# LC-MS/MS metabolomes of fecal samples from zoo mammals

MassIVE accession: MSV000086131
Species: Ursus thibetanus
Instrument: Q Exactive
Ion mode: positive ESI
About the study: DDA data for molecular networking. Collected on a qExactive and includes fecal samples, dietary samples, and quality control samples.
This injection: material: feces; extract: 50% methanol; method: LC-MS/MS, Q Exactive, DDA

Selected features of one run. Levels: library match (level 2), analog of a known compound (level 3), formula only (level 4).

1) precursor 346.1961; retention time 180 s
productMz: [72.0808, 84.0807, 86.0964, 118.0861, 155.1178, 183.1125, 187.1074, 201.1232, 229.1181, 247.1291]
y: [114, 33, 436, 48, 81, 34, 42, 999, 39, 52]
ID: Likely formula C15H27N3O6 ([M+H]+, ion C15H28N3O6+).
Structure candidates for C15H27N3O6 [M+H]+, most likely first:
  Leu-Asp-Val, CC(C)CC(N)C(=O)NC(CC(=O)O)C(=O)NC(C(=O)O)C(C)C (0.14)
  Asp-Leu-Val, CC(C)CC(NC(=O)C(N)CC(=O)O)C(=O)NC(C(=O)O)C(C)C (0.13)
  Asp-Ile-Val, CCC(C)C(NC(=O)C(N)CC(=O)O)C(=O)NC(C(=O)O)C(C)C (0.08)
  Ile-Asp-Val, CCC(C)C(N)C(=O)NC(CC(=O)O)C(=O)NC(C(=O)O)C(C)C (0.05)
  something else (0.60)
Annotated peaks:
  72.0808: C4H10N+
  86.0964: C5H12N+
  118.0861: C5H12NO2+
  155.1178: C8H15N2O+
  187.1074: C8H15N2O3+
  201.1232: C9H17N2O3+
  247.1291: C10H19N2O5+ loss of C5H9NO

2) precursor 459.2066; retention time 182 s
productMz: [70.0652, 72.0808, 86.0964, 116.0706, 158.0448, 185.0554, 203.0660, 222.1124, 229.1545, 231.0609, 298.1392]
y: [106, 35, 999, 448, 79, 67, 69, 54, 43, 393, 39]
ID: Likely formula C19H30N4O9 ([M+H]+, ion C19H31N4O9+). Likely class: Polypeptides.
Structure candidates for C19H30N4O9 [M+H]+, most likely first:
  CC(C)CC(NC(=O)C(CC(=O)O)NC(=O)C(N)CC(=O)O)C(=O)N1CCCC1C(=O)O (in silico) (0.05)
  CCC(C)C(NC(=O)C(CC(=O)O)NC(=O)C(N)CC(=O)O)C(=O)N1CCCC1C(=O)O (in silico) (0.05)
  something else (0.90)
Annotated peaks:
  70.0652: C4H8N+
  86.0964: C5H12N+
  116.0706: C5H10NO2+
  158.0448: C6H8NO4+
  185.0554: C7H9N2O4+
  203.0660: C7H11N2O5+
  222.1124: C12H16NO3+
  229.1545: C11H21N2O3+
  231.0609: C8H11N2O6+

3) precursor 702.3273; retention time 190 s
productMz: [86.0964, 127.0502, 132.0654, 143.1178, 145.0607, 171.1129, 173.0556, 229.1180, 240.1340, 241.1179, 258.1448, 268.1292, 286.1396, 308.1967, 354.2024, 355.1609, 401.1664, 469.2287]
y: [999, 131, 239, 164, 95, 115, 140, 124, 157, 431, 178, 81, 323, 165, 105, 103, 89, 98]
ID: Likely formula C29H47N7O13 ([M+H]+, ion C29H48N7O13+). Likely class: Carboxylic acids and derivatives.
Annotated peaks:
  86.0964: C5H12N+
  127.0502: C5H7N2O2+
  132.0654: C5H10NO3+
  143.1178: C7H15N2O+
  145.0607: C5H9N2O3+
  171.1129: C8H15N2O2+
  173.0556: C6H9N2O4+
  229.1180: C10H17N2O4+
  240.1340: C11H18N3O3+
  241.1179: C11H17N2O4+
  258.1448: C11H20N3O4+
  286.1396: C12H20N3O5+
  308.1967: C16H26N3O3+

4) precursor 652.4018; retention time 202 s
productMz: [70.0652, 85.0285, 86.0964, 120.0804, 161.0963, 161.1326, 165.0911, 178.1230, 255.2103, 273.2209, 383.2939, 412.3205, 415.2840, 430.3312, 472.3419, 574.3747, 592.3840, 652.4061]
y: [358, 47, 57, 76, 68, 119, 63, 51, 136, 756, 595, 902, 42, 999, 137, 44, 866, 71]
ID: Likely formula C35H57NO10 ([M+H]+, ion C35H58NO10+). Likely class: Steroids and steroid derivatives.
Structure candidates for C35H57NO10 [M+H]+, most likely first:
  CC(=O)OC1CC(CO)CNC12OC1CC3C4CCC5CC(OC6OC(CO)C(O)C(O)C6O)CCC5(C)C4CCC3(C)C1C2C (in silico) (0.11)
  something else (0.89)
Annotated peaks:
  70.0652: C4H8N+
  85.0285: C4H5O2+
  86.0964: C5H12N+
  120.0804: C8H10N+
  161.0963: C11H13O+
  161.1326: C12H17+
  165.0911: C10H13O2+
  178.1230: C11H16NO+
  255.2103: C19H27+
  273.2209: C19H29O+
  383.2939: C26H39O2+
  412.3205: C27H42NO2+
  415.2840: C26H39O4+
  430.3312: C27H44NO3+
  472.3419: C29H46NO4+
  574.3747: C33H52NO7+ loss of C2H6O3
  592.3840: C33H54NO8+ loss of C2H4O2
  652.4061: precursor

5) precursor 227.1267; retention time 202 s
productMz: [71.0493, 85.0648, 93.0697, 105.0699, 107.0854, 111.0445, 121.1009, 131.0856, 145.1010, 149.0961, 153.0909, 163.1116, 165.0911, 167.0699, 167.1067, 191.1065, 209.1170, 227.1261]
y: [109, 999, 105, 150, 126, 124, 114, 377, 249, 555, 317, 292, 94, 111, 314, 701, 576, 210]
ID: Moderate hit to 12-hydroxyjasmonic acid, O=C(O)CC1CCC(=O)C1CC=CCCO; C12H18O4 as [M+H]+. The formula is firmer than the structure.
Annotated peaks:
  71.0493: C4H7O+
  85.0648: C5H9O+
  93.0697: C7H9+
  105.0699: C8H9+
  111.0445: C6H7O2+
  131.0856: C10H11+ loss of C2H8O4
  145.1010: C11H13+ loss of CH6O4
  149.0961: C10H13O+ loss of C2H6O3
  163.1116: C11H15O+ loss of CH2O2 + H2O
  165.0911: C10H13O2+ loss of C2H6O2
  167.1067: C10H15O2+ loss of C2H4O2
  191.1065: C12H15O2+ loss of 2 H2O
  209.1170: C12H17O3+ loss of H2O
  227.1261: precursor

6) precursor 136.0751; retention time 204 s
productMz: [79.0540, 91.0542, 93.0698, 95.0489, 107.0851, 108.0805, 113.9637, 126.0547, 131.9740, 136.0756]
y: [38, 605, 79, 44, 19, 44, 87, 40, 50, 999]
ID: Ion formula C8H10NO+; adduct and structure open. May be an in-source fragment.
Annotated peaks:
  79.0540: C6H7+ loss of C2H3NO
  91.0542: C7H7+ loss of CH3NO
  93.0698: C7H9+ loss of HNCO
  95.0489: C6H7O+ loss of C2H3N
  108.0805: C7H10N+ loss of CO
  136.0756: precursor

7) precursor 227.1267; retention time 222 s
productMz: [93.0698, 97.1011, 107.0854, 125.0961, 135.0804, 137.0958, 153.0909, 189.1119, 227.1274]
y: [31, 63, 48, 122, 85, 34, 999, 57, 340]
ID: Ion formula C12H19O4+; adduct and structure open.
Annotated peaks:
  97.1011: C7H13+
  107.0854: C8H11+
  125.0961: C8H13O+
  135.0804: C9H11O+ loss of C3H8O3
  153.0909: C9H13O2+ loss of C3H6O2
  189.1119: C9H17O4+ loss of C3H2
  227.1274: precursor

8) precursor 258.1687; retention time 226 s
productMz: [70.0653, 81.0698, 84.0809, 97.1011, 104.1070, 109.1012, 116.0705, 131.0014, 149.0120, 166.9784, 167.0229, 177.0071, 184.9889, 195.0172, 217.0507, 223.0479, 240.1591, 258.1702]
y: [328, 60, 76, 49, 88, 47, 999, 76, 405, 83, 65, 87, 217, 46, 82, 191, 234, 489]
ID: Likely formula C13H23NO4 ([M+H]+, ion C13H24NO4+). Likely class: Carboxylic acids and derivatives.
Structure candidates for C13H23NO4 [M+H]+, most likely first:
  CCCCCC(O)CC(=O)N1CCCC1C(=O)O (in silico) (0.12)
  something else (0.88)
Annotated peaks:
  70.0653: C4H8N+
  81.0698: C6H9+
  84.0809: C5H10N+
  97.1011: C7H13+
  104.1070: C5H14NO+
  109.1012: C8H13+
  116.0705: C5H10NO2+
  240.1591: C13H22NO3+ loss of H2O
  258.1702: precursor

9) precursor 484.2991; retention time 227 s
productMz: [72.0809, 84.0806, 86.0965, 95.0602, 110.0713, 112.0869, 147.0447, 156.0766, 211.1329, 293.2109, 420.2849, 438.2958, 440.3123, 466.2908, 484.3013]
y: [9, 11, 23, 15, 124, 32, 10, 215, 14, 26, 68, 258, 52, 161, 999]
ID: Tentative composition C24H42N3O7+. This ion alone may not settle the call.
Annotated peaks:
  84.0806: C5H10N+
  86.0965: C5H12N+
  95.0602: C5H7N2+
  110.0713: C5H8N3+
  112.0869: C5H10N3+
  156.0766: C6H10N3O2+
  211.1329: C12H19O3+
  293.2109: C18H29O3+
  420.2849: C23H38N3O4+ loss of CH2O2 + H2O
  438.2958: C23H40N3O5+ loss of CH2O2
  440.3123: C23H42N3O5+ loss of CO2
  466.2908: C24H40N3O6+ loss of H2O
  484.3013: precursor

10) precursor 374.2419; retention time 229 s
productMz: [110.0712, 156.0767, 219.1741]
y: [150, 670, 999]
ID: Likely formula C21H31N3O3 ([M+H]+, ion C21H32N3O3+).
Structure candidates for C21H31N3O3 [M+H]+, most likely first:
  CC(C)(C)c1cc(CNC(Cc2cnc[nH]2)C(=O)O)cc(C(C)(C)C)c1O (in silico) (0.20)
  something else (0.80)
Annotated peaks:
  110.0712: C5H8N3+
  156.0767: C6H10N3O2+
  219.1741: C15H23O+

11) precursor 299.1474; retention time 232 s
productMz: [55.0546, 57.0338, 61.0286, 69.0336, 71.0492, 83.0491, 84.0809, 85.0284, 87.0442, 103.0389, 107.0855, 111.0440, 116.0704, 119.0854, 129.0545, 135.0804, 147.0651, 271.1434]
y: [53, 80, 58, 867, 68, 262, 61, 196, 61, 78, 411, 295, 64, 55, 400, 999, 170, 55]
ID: Likely formula C15H22O6 ([M+H]+, ion C15H23O6+).
Structure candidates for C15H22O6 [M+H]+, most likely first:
  Cc1ccc(C2OCC(O)C(C(O)C(O)CO)O2)cc1C (0.14)
  Cc1ccc(C2OC(CO)C(O)C(C(O)CO)O2)cc1C (0.11)
  Cc1ccc(C2OCC(O)C(C(O)C(O)CO)O2)c(C)c1 (0.05)
  something else (0.70)
Annotated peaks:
  55.0546: C4H7+
  57.0338: C3H5O+
  61.0286: C2H5O2+
  69.0336: C4H5O+
  71.0492: C4H7O+
  83.0491: C5H7O+
  85.0284: C4H5O2+
  87.0442: C4H7O2+
  103.0389: C4H7O3+
  107.0855: C8H11+
  111.0440: C6H7O2+
  119.0854: C9H11+
  129.0545: C6H9O3+
  135.0804: C9H11O+
  147.0651: C6H11O4+

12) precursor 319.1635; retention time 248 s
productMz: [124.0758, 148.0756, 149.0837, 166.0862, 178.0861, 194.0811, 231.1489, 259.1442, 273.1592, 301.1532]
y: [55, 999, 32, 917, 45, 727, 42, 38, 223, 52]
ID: Likely formula C17H22N2O4 ([M+H]+, ion C17H23N2O4+).
Annotated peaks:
  124.0758: C7H10NO+
  148.0756: C9H10NO+
  166.0862: C9H12NO2+
  178.0861: C10H12NO2+
  194.0811: C10H12NO3+
  231.1489: C14H19N2O+ loss of C3H4O3
  273.1592: C16H21N2O2+ loss of CH2O2

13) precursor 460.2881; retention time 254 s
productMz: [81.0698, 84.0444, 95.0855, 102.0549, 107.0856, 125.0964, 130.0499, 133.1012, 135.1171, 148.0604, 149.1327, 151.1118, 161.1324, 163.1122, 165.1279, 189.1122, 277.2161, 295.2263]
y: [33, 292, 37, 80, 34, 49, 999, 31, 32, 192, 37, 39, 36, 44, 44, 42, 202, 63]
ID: Likely formula C23H41NO8 ([M+H]+, ion C23H42NO8+).
Annotated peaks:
  84.0444: C4H6NO+
  102.0549: C4H8NO2+
  125.0964: C8H13O+
  130.0499: C5H8NO3+
  148.0604: C5H10NO4+
  163.1122: C11H15O+
  165.1279: C11H17O+
  189.1122: C9H17O4+
  277.2161: C18H29O2+
  295.2263: C18H31O3+

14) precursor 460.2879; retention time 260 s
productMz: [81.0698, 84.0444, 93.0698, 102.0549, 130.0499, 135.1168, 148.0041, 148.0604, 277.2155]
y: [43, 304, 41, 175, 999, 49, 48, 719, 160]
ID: Likely formula C23H41NO8 ([M+H]+, ion C23H42NO8+). Likely class: Carboxylic acids and derivatives.
Annotated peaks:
  81.0698: C6H9+
  84.0444: C4H6NO+
  93.0698: C7H9+
  102.0549: C4H8NO2+
  130.0499: C5H8NO3+
  135.1168: C10H15+
  148.0604: C5H10NO4+
  277.2155: C18H29O2+

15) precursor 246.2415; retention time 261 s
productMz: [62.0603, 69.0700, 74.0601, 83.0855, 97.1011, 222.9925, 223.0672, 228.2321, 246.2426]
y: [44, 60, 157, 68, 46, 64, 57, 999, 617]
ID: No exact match. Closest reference: N-(10-hydroxy-10-methylundecyl)acetamide, CC(=O)NCCCCCCCCCC(C)(C)O ([M+H]+ 244.2271), shifted by +2.0157 (+H2). So [M+H]+ of C14H31NO2. The link is tentative.
Annotated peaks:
  62.0603: C2H8NO+
  69.0700: C5H9+
  74.0601: C3H8NO+
  83.0855: C6H11+
  97.1011: C7H13+
  228.2321: C14H30NO+ loss of H2O
  246.2426: precursor

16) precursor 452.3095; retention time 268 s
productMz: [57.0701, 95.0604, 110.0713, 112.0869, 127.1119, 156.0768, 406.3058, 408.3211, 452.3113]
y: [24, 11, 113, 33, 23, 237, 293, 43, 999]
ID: Likely formula C24H41N3O5 ([M+H]+, ion C24H42N3O5+). Likely class: Carboxylic acids and derivatives.
Structure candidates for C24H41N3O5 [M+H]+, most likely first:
  O=C(O)CCCCCCCCCCCCCCCCC(=O)NC(Cc1cnc[nH]1)C(=O)O (in silico) (0.12)
  O=C(CCCCCCCC1OC1CCCCCCCCO)NC(Cc1cnc[nH]1)C(=O)O (in silico) (0.04)
  something else (0.84)
Annotated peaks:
  57.0701: C4H9+
  110.0713: C5H8N3+
  112.0869: C5H10N3+
  127.1119: C8H15O+
  156.0768: C6H10N3O2+
  406.3058: C23H40N3O3+ loss of CH2O2
  408.3211: C23H42N3O3+ loss of CO2
  452.3113: precursor

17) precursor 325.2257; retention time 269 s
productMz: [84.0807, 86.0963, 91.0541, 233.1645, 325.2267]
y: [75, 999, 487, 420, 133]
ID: Denatonium, C21H29N2O, [M]+, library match (level 2). SMILES CC[N+](CC)(CC(=O)Nc1c(C)cccc1C)Cc1ccccc1. Class: Carboxylic acids and derivatives.
Annotated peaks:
  84.0807: C5H10N+
  86.0963: C5H12N+
  91.0541: C7H7+ benzyl/tropylium
  233.1645: C14H21N2O+ loss of C7H8
  325.2267: precursor

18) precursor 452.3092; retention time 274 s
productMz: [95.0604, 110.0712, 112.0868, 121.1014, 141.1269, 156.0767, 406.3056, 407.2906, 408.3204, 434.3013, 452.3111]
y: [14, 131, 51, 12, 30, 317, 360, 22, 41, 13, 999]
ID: Likely formula C24H41N3O5 ([M+H]+, ion C24H42N3O5+). Likely class: Carboxylic acids and derivatives.
Structure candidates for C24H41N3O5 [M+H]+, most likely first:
  O=C(O)CCCCCCCCCCCCCCCCC(=O)NC(Cc1cnc[nH]1)C(=O)O (in silico) (0.12)
  O=C(CCCCCCCC1OC1CCCCCCCCO)NC(Cc1cnc[nH]1)C(=O)O (in silico) (0.04)
  something else (0.84)
Annotated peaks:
  110.0712: C5H8N3+
  112.0868: C5H10N3+
  141.1269: C9H17O+
  156.0767: C6H10N3O2+
  406.3056: C23H40N3O3+ loss of CH2O2
  407.2906: C23H39N2O4+ loss of CH3NO
  408.3204: C23H42N3O3+ loss of CO2
  452.3111: precursor

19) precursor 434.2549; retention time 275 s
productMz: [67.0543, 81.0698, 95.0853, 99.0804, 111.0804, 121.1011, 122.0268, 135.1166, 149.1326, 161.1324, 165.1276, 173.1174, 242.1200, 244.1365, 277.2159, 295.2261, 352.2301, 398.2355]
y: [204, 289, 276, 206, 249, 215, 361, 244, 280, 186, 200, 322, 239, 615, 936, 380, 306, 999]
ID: Likely formula C21H39NO6S ([M+H]+, ion C21H40NO6S+).
Annotated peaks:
  67.0543: C5H7+
  81.0698: C6H9+
  95.0853: C7H11+
  99.0804: C6H11O+
  111.0804: C7H11O+
  121.1011: C9H13+
  122.0268: C3H8NO2S+
  135.1166: C10H15+
  149.1326: C11H17+
  161.1324: C12H17+
  165.1276: C11H17O+
  173.1174: C9H17O3+
  242.1200: C12H20NO2S+
  244.1365: C12H22NO2S+
  277.2159: C18H29O2+
  295.2261: C18H31O3+
  352.2301: C20H34NO2S+ loss of CH6O4
  398.2355: C21H36NO4S+ loss of 2 H2O

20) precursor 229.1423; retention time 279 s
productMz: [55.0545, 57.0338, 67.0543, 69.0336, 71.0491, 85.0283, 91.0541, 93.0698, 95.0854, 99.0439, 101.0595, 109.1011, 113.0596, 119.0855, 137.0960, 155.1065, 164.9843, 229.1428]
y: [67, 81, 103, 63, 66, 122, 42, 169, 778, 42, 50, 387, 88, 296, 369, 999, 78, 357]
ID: Likely formula C12H20O4 ([M+H]+, ion C12H21O4+).
Annotated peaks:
  55.0545: C4H7+
  57.0338: C3H5O+
  67.0543: C5H7+
  69.0336: C4H5O+
  71.0491: C4H7O+
  85.0283: C4H5O2+
  91.0541: C7H7+
  93.0698: C7H9+
  95.0854: C7H11+
  99.0439: C5H7O2+
  101.0595: C5H9O2+
  109.1011: C8H13+
  113.0596: C6H9O2+
  119.0855: C9H11+
  137.0960: C9H13O+ loss of C3H8O3
  155.1065: C9H15O2+ loss of C3H6O2
  229.1428: precursor

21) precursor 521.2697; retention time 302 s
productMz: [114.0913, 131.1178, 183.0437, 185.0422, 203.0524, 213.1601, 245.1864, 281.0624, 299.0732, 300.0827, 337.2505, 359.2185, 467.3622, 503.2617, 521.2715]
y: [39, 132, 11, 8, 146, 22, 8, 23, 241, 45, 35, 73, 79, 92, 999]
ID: Likely formula C26H42O9 ([M+Na]+, ion C26H42NaO9+).
Annotated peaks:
  183.0437: C12H7O2+
  203.0524: C6H12NaO6+
  281.0624: C11H14NaO7+
  299.0732: C11H16NaO8+
  300.0827: C13H16O8+•
  337.2505: C22H34NaO+
  359.2185: C20H32NaO4+
  503.2617: C26H40NaO8+ loss of H2O
  521.2715: precursor

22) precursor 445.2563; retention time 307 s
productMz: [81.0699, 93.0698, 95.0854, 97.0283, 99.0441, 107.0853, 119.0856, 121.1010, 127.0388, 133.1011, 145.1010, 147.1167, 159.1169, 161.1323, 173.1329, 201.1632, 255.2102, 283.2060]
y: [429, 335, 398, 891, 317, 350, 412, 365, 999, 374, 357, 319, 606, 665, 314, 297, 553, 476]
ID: Ion formula C26H37O6+; adduct and structure open.
Annotated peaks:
  81.0699: C6H9+
  93.0698: C7H9+
  95.0854: C7H11+
  97.0283: C5H5O2+
  99.0441: C5H7O2+
  107.0853: C8H11+
  119.0856: C9H11+
  121.1010: C9H13+
  127.0388: C6H7O3+
  133.1011: C10H13+
  145.1010: C11H13+
  147.1167: C11H15+
  159.1169: C12H15+
  161.1323: C12H17+
  173.1329: C13H17+
  201.1632: C15H21+
  255.2102: C19H27+
  283.2060: C20H27O+

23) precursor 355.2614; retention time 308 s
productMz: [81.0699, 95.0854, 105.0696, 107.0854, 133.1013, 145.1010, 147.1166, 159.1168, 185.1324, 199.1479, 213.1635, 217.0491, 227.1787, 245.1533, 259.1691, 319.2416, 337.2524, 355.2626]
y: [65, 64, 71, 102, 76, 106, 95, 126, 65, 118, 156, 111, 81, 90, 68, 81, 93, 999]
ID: Ion formula C24H35O2+; adduct and structure open. Likely class: Steroids and steroid derivatives.
Annotated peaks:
  81.0699: C6H9+
  95.0854: C7H11+
  105.0696: C8H9+
  107.0854: C8H11+
  133.1013: C10H13+
  145.1010: C11H13+
  147.1166: C11H15+
  159.1168: C12H15+
  185.1324: C14H17+
  199.1479: C15H19+
  213.1635: C16H21+
  227.1787: C17H23+
  245.1533: C16H21O2+
  259.1691: C17H23O2+ loss of C7H12
  319.2416: C24H31+ loss of 2 H2O
  337.2524: C24H33O+ loss of H2O
  355.2626: precursor

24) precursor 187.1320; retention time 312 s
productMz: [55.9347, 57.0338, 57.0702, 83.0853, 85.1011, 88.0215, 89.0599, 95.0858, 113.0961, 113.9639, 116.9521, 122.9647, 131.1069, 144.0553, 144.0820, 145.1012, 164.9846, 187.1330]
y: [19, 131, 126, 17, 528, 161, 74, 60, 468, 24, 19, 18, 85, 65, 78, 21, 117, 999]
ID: Ion formula C10H19O3+; adduct and structure open.
Annotated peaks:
  57.0338: C3H5O+
  57.0702: C4H9+
  85.1011: C6H13+
  89.0599: C4H9O2+ loss of C6H10O
  95.0858: C7H11+ loss of C3H8O3
  113.0961: C7H13O+ loss of C3H6O2
  131.1069: C7H15O2+ loss of C3H4O
  187.1330: precursor

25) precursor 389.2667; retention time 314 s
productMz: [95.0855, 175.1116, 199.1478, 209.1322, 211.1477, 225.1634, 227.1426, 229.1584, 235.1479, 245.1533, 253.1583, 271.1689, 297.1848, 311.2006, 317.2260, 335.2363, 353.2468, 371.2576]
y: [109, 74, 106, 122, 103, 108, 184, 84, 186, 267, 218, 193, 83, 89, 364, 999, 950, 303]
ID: Ion formula C24H37O4+; adduct and structure open. Likely class: Steroids and steroid derivatives.
Annotated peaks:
  95.0855: C7H11+
  175.1116: C12H15O+
  199.1478: C15H19+
  209.1322: C16H17+
  211.1477: C16H19+
  225.1634: C17H21+
  227.1426: C16H19O+
  229.1584: C16H21O+
  245.1533: C16H21O2+
  271.1689: C18H23O2+
  311.2006: C21H27O2+ loss of C3H10O2
  317.2260: C24H29+ loss of H8O4
  335.2363: C24H31O+ loss of 3 H2O
  353.2468: C24H33O2+ loss of 2 H2O
  371.2576: C24H35O3+ loss of H2O

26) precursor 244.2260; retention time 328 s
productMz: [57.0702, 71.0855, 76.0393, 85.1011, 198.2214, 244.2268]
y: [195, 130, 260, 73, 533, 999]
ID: C14H29NO2, [M+H]+, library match (level 2). SMILES CCCCCCCCCCCCNCC(=O)O The spectrum does not place double bonds or branches.
Annotated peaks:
  57.0702: C4H9+
  71.0855: C5H11+
  76.0393: C2H6NO2+
  85.1011: C6H13+
  198.2214: C13H28N+ loss of CH2O2
  244.2268: precursor

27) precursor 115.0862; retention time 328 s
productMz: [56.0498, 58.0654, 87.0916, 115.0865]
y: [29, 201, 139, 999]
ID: Ion formula C5H11N2O+; adduct and structure open. May be an in-source fragment.
Annotated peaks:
  56.0498: C3H6N+ loss of C2H5NO
  58.0654: C3H8N+ loss of C2H3NO
  87.0916: C4H11N2+ loss of CO
  115.0865: precursor

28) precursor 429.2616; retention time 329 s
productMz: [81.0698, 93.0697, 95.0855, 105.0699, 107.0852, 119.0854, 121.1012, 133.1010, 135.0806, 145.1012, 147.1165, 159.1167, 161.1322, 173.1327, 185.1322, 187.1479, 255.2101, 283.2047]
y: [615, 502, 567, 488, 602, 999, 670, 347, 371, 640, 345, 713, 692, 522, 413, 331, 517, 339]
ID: The ion is best explained as C26H37O5+.
Annotated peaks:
  81.0698: C6H9+
  93.0697: C7H9+
  95.0855: C7H11+
  105.0699: C8H9+
  107.0852: C8H11+
  119.0854: C9H11+
  121.1012: C9H13+
  133.1010: C10H13+
  135.0806: C9H11O+
  145.1012: C11H13+
  147.1165: C11H15+
  159.1167: C12H15+
  161.1322: C12H17+
  173.1327: C13H17+
  185.1322: C14H17+
  187.1479: C14H19+
  255.2101: C19H27+
  283.2047: C20H27O+

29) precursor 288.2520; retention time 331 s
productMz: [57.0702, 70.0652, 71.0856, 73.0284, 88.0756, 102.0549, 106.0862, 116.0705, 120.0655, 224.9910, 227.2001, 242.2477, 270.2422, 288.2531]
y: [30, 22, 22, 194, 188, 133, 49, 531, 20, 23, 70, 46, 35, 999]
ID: Likely formula C16H33NO3 ([M+H]+, ion C16H34NO3+). Likely class: Carboxylic acids and derivatives.
Annotated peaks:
  57.0702: C4H9+
  70.0652: C4H8N+
  71.0856: C5H11+
  73.0284: C3H5O2+
  88.0756: C4H10NO+
  102.0549: C4H8NO2+
  106.0862: C4H12NO2+
  116.0705: C5H10NO2+
  227.2001: C14H27O2+ loss of C2H7NO
  242.2477: C15H32NO+ loss of CH2O2
  270.2422: C16H32NO2+ loss of H2O
  288.2531: precursor
